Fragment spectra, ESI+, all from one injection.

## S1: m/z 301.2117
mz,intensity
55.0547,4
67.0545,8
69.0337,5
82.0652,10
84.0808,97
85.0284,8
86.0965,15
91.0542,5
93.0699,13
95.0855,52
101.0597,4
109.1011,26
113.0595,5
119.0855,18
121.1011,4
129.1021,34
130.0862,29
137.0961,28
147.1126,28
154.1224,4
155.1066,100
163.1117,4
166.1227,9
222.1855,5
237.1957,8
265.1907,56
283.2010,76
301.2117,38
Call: Ion C15H29N2O4+, likely [M+H]+ of C15H28N2O4; structure open. Class: Carboxylic acids and derivatives. Estimated probability 0.95. It comes off at 169 s.
Peak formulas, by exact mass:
- 301.2117 = C15H29N2O4+ (precursor)
- 283.2010 = C15H27N2O3+ (H2O lost)
- 265.1907 = C15H25N2O2+ (2 H2O lost)
- 237.1957 = C14H25N2O+ (CH2O2 + H2O lost)
- 222.1855 = C14H24NO+ (CH5NO3 lost)
- 166.1227 = C10H16NO+
- 163.1117 = C11H15O+
- 155.1066 = C9H15O2+
- 154.1224 = C9H16NO+
- 147.1126 = C6H15N2O2+
- 137.0961 = C9H13O+
- 130.0862 = C6H12NO2+
- 129.1021 = C6H13N2O+
- 121.1011 = C9H13+
- 119.0855 = C9H11+
- 113.0595 = C6H9O2+
- 109.1011 = C8H13+
- 101.0597 = C5H9O2+
- 95.0855 = C7H11+
- 93.0699 = C7H9+
- 91.0542 = C7H7+
- 86.0965 = C5H12N+
- 85.0284 = C4H5O2+
- 84.0808 = C5H10N+
- 82.0652 = C5H8N+
- 69.0337 = C4H5O+
- 67.0545 = C5H7+
- 55.0547 = C4H7+
Candidates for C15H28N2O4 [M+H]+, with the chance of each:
- 12% 6-amino-2-(4-oxononanoylamino)hexanoic acid, CCCCCC(=O)CCC(=O)NC(CCCCN)C(=O)O
- 10% 6-amino-2-(8-oxononanoylamino)hexanoic acid, CC(=O)CCCCCCC(=O)NC(CCCCN)C(=O)O
- 78% none of these

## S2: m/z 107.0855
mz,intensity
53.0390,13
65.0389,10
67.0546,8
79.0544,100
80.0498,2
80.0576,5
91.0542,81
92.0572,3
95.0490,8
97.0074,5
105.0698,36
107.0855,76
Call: Ion formula C8H11+; adduct and structure open. Estimated probability 1.00. It comes off at 168 s.
Peak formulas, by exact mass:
- 107.0855 = C8H11+ (precursor)
- 91.0542 = C7H7+ (CH4 lost)
- 79.0544 = C6H7+ (C2H4 lost)
- 67.0546 = C5H7+ (C3H4 lost)
- 65.0389 = C5H5+ (C3H6 lost)
- 53.0390 = C4H5+ (C4H6 lost)

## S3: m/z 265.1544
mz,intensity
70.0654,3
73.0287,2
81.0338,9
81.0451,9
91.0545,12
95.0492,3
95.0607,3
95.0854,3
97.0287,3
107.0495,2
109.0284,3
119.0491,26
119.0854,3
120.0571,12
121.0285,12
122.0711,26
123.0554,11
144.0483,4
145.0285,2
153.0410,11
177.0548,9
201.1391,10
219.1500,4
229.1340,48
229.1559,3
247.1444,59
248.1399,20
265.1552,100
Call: Ion formula C14H21N2O3+; adduct and structure open. Estimated probability 0.98. It comes off at 172 s.
Peak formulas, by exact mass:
- 265.1552 = C14H21N2O3+ (precursor)
- 247.1444 = C14H19N2O2+ (H2O lost)
- 229.1340 = C14H17N2O+ (2 H2O lost)
- 219.1500 = C13H19N2O+ (CH2O2 lost)
- 201.1391 = C13H17N2+ (CH2O2 + H2O lost)
- 177.0548 = C10H9O3+ (C4H12N2 lost)
- 123.0554 = C6H7N2O+
- 121.0285 = C7H5O2+
- 120.0571 = C8H8O+•
- 119.0854 = C9H11+
- 119.0491 = C8H7O+
- 109.0284 = C6H5O2+
- 107.0495 = C7H7O+
- 97.0287 = C5H5O2+
- 95.0854 = C7H11+
- 95.0607 = C5H7N2+
- 95.0492 = C6H7O+
- 91.0545 = C7H7+
- 81.0451 = C4H5N2+
- 81.0338 = C5H5O+
- 70.0654 = C4H8N+

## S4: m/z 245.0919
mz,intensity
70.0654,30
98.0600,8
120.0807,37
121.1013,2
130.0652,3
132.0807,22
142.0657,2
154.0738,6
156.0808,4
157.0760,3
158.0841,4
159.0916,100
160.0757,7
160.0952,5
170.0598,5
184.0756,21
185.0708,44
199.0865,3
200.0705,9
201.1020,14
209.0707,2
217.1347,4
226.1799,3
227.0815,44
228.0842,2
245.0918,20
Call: Ion formula C13H13N2O3+; adduct and structure open. Estimated probability 0.92. It comes off at 173 s.
Peak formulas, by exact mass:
- 245.0918 = C13H13N2O3+ (precursor)
- 227.0815 = C13H11N2O2+ (H2O lost)
- 201.1020 = C12H13N2O+ (CO2 lost)
- 200.0705 = C12H10NO2+ (CH3NO lost)
- 185.0708 = C11H9N2O+ (C2H4O2 lost)
- 184.0756 = C12H10NO+ (CH3NO2 lost)
- 170.0598 = C11H8NO+ (C2H5NO2 lost)
- 160.0757 = C10H10NO+ (C3H3NO2 lost)
- 159.0916 = C10H11N2+ (C3H2O3 lost)
- 156.0808 = C11H10N+ (C2H3NO3 lost)
- 132.0807 = C9H10N+
- 120.0807 = C8H10N+
- 98.0600 = C5H8NO+
- 70.0654 = C4H8N+

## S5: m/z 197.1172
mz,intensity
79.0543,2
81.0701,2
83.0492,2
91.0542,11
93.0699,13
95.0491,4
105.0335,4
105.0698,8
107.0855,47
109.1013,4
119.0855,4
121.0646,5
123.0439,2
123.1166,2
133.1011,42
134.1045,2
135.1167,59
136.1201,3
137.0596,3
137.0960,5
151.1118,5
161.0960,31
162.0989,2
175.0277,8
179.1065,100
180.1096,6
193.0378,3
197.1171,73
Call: C11H16O3, seen as [M+H]+. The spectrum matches Loliolide, CC1(C)CC(O)CC2(C)OC(=O)C=C12 (MSI level 2). Compound class: Organoheterocyclic compounds / Benzofurans. It comes off at 166 s.
Peak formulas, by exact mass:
- 197.1171 = C11H17O3+ (precursor)
- 179.1065 = C11H15O2+ (H2O lost)
- 161.0960 = C11H13O+ (2 H2O lost)
- 151.1118 = C10H15O+ (CH2O2 lost)
- 137.0960 = C9H13O+ (C2H4O2 lost)
- 137.0596 = C8H9O2+ (C3H8O lost)
- 135.1167 = C10H15+ (CH2O3 lost)
- 133.1011 = C10H13+ (CH2O2 + H2O lost)
- 123.1166 = C9H15+ (C2H2O3 lost)
- 123.0439 = C7H7O2+ (C4H10O lost)
- 121.0646 = C8H9O+ (C3H8O2 lost)
- 119.0855 = C9H11+ (C2H6O3 lost)
- 109.1013 = C8H13+ (C3H4O3 lost)
- 107.0855 = C8H11+ (C3H6O3 lost)
- 105.0698 = C8H9+ (C3H8O3 lost)
- 95.0491 = C6H7O+
- 93.0699 = C7H9+
- 91.0542 = C7H7+
- 83.0492 = C5H7O+
- 81.0701 = C6H9+
- 79.0543 = C6H7+

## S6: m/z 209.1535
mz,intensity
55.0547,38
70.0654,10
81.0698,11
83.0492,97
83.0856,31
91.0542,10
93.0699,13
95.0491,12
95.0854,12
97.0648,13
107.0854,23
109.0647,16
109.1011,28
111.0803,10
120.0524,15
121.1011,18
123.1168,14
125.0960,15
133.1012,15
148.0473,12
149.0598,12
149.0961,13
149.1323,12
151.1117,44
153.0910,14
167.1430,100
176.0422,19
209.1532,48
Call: Formula only (level 4): ion C13H21O2+; adduct uncertain. It comes off at 172 s.
Peak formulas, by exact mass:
- 209.1532 = C13H21O2+ (precursor)
- 167.1430 = C11H19O+ (C2H2O lost)
- 153.0910 = C9H13O2+ (C4H8 lost)
- 151.1117 = C10H15O+ (C3H6O lost)
- 149.1323 = C11H17+ (C2H4O2 lost)
- 149.0961 = C10H13O+ (C3H8O lost)
- 133.1012 = C10H13+ (C3H8O2 lost)
- 125.0960 = C8H13O+ (C5H8O lost)
- 123.1168 = C9H15+ (C4H6O2 lost)
- 121.1011 = C9H13+ (C4H8O2 lost)
- 111.0803 = C7H11O+ (C6H10O lost)
- 109.1011 = C8H13+
- 109.0647 = C7H9O+
- 107.0854 = C8H11+
- 97.0648 = C6H9O+
- 95.0854 = C7H11+
- 95.0491 = C6H7O+
- 93.0699 = C7H9+
- 91.0542 = C7H7+
- 83.0856 = C6H11+
- 83.0492 = C5H7O+
- 81.0698 = C6H9+
- 55.0547 = C4H7+

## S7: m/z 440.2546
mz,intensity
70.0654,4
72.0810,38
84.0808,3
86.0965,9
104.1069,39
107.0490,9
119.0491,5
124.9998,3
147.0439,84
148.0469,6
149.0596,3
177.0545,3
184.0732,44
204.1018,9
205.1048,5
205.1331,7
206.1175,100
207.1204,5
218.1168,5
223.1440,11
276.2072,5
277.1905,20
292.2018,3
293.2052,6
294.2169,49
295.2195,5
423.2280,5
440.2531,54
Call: Ion C25H34N3O4+; neutral C25H33N3O4, RDBE 11; structure open. It comes off at 174 s.
Peak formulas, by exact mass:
- 440.2531 = C25H34N3O4+ (precursor)
- 423.2280 = C25H31N2O4+ (NH3 lost)
- 294.2169 = C16H28N3O2+
- 277.1905 = C16H25N2O2+
- 276.2072 = C16H26N3O+
- 223.1440 = C12H19N2O2+
- 218.1168 = C13H16NO2+
- 206.1175 = C12H16NO2+
- 205.1331 = C12H17N2O+
- 204.1018 = C12H14NO2+
- 184.0732 = C9H12O4+•
- 147.0439 = C9H7O2+
- 119.0491 = C8H7O+
- 107.0490 = C7H7O+
- 104.1069 = C5H14NO+
- 86.0965 = C5H12N+
- 72.0810 = C4H10N+
- 70.0654 = C4H8N+

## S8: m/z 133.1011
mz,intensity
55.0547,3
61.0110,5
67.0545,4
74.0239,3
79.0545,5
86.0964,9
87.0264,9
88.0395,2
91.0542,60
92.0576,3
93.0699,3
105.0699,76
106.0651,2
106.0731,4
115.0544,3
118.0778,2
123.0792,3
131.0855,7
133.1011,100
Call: Level 4: C10H13+. May be an in-source fragment of S5. It comes off at 167 s.
Peak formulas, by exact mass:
- 133.1011 = C10H13+ (precursor)
- 105.0699 = C8H9+ (C2H4 lost)
- 91.0542 = C7H7+ (C3H6 lost)
- 79.0545 = C6H7+ (C4H6 lost)
- 67.0545 = C5H7+ (C5H6 lost)

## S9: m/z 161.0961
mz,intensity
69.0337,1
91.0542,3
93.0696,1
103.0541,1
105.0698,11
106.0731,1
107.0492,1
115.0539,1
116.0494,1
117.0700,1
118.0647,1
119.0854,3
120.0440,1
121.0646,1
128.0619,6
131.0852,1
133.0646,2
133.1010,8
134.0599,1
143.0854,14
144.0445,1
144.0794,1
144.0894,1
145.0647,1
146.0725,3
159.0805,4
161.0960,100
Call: Ion formula C11H13O+; adduct and structure open. Possibly formed in the source. Estimated probability 1.00. It comes off at 167 s.
Peak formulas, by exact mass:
- 161.0960 = C11H13O+ (precursor)
- 146.0725 = C10H10O+•
- 145.0647 = C10H9O+ (CH4 lost)
- 143.0854 = C11H11+ (H2O lost)
- 133.1010 = C10H13+ (CO lost)
- 133.0646 = C9H9O+ (C2H4 lost)
- 131.0852 = C10H11+ (CH2O lost)
- 128.0619 = C10H8+•
- 121.0646 = C8H9O+ (C3H4 lost)
- 119.0854 = C9H11+ (C2H2O lost)
- 117.0700 = C9H9+ (C2H4O lost)
- 115.0539 = C9H7+ (C2H6O lost)
- 105.0698 = C8H9+ (C3H4O lost)
- 103.0541 = C8H7+ (C3H6O lost)
- 93.0696 = C7H9+ (C4H4O lost)
- 91.0542 = C7H7+ (C4H6O lost)
- 69.0337 = C4H5O+ (C7H8 lost)

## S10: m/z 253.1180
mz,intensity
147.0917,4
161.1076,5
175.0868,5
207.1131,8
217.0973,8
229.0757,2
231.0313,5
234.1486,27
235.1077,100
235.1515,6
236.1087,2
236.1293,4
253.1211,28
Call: Ion C12H17N2O4+, likely [M+H]+ of C12H16N2O4; structure open. Estimated probability 0.93. It comes off at 169 s.
Peak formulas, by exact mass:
- 253.1211 = C12H17N2O4+ (precursor)
- 235.1077 = C12H15N2O3+ (H2O lost)
- 217.0973 = C12H13N2O2+ (2 H2O lost)
- 207.1131 = C11H15N2O2+ (CH2O2 lost)
- 175.0868 = C10H11N2O+ (C2H6O3 lost)
- 161.1076 = C10H13N2+ (C2H4O4 lost)
- 147.0917 = C9H11N2+
Candidates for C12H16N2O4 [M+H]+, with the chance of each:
- 32% 3-ethyl-2,5-pyrazinedipropanoic acid, CCc1nc(CCC(=O)O)cnc1CCC(=O)O
- 13% Cc1nc(CCC(=O)O)c(C)nc1CCC(=O)O
- 5% OCC1Cc2nc3c(nc2CO1)C(CO)OCC3
- 50% none of these

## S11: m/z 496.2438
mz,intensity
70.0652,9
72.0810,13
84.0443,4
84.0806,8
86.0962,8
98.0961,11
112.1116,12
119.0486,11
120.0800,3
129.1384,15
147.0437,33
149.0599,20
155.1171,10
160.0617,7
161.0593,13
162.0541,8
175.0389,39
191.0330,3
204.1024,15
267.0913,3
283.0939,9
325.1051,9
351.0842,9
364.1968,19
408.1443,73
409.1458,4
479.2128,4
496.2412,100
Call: Ion C27H34N3O6+, likely [M+H]+ of C27H33N3O6; structure open. Estimated probability 0.96. It comes off at 171 s.
Peak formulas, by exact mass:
- 496.2412 = C27H34N3O6+ (precursor)
- 408.1443 = C23H22NO6+ (C4H12N2 lost)
- 351.0842 = C18H13N3O5+•
- 325.1051 = C17H15N3O4+•
- 283.0939 = C15H13N3O3+•
- 267.0913 = C19H11N2+
- 204.1024 = C12H14NO2+
- 191.0330 = C10H7O4+
- 175.0389 = C10H7O3+
- 162.0541 = C9H8NO2+
- 161.0593 = C10H9O2+
- 155.1171 = C8H15N2O+
- 149.0599 = C9H9O2+
- 147.0437 = C9H7O2+
- 129.1384 = C7H17N2+
- 120.0800 = C8H10N+
- 119.0486 = C8H7O+
- 112.1116 = C7H14N+
- 98.0961 = C6H12N+
- 86.0962 = C5H12N+
- 84.0806 = C5H10N+
- 84.0443 = C4H6NO+
- 72.0810 = C4H10N+
- 70.0652 = C4H8N+

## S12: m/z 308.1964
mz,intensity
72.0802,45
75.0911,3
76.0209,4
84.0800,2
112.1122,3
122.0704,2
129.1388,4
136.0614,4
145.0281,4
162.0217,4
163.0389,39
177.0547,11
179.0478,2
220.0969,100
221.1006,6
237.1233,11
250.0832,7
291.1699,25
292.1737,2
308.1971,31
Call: Ion formula C16H26N3O3+; adduct and structure open. Estimated probability 1.00. It comes off at 171 s.
Peak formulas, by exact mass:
- 308.1971 = C16H26N3O3+ (precursor)
- 291.1699 = C16H23N2O3+ (NH3 lost)
- 237.1233 = C12H17N2O3+ (C4H9N lost)
- 220.0969 = C12H14NO3+ (C4H12N2 lost)
- 177.0547 = C10H9O3+
- 163.0389 = C9H7O3+
- 72.0802 = C4H10N+

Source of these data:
Source given for the study: C57BL/6N
Mass spectrometer: Q Exactive
Preparation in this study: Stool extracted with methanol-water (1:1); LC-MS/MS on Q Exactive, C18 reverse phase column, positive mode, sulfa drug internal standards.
Extract: methanol-water (1:1)
Method: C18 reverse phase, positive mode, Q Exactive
Latitude and longitude as deposited: 42.06 N, 87.67 W
Time: pre sleep deprivation
Material: control food
Project: ONR Primary - Stool
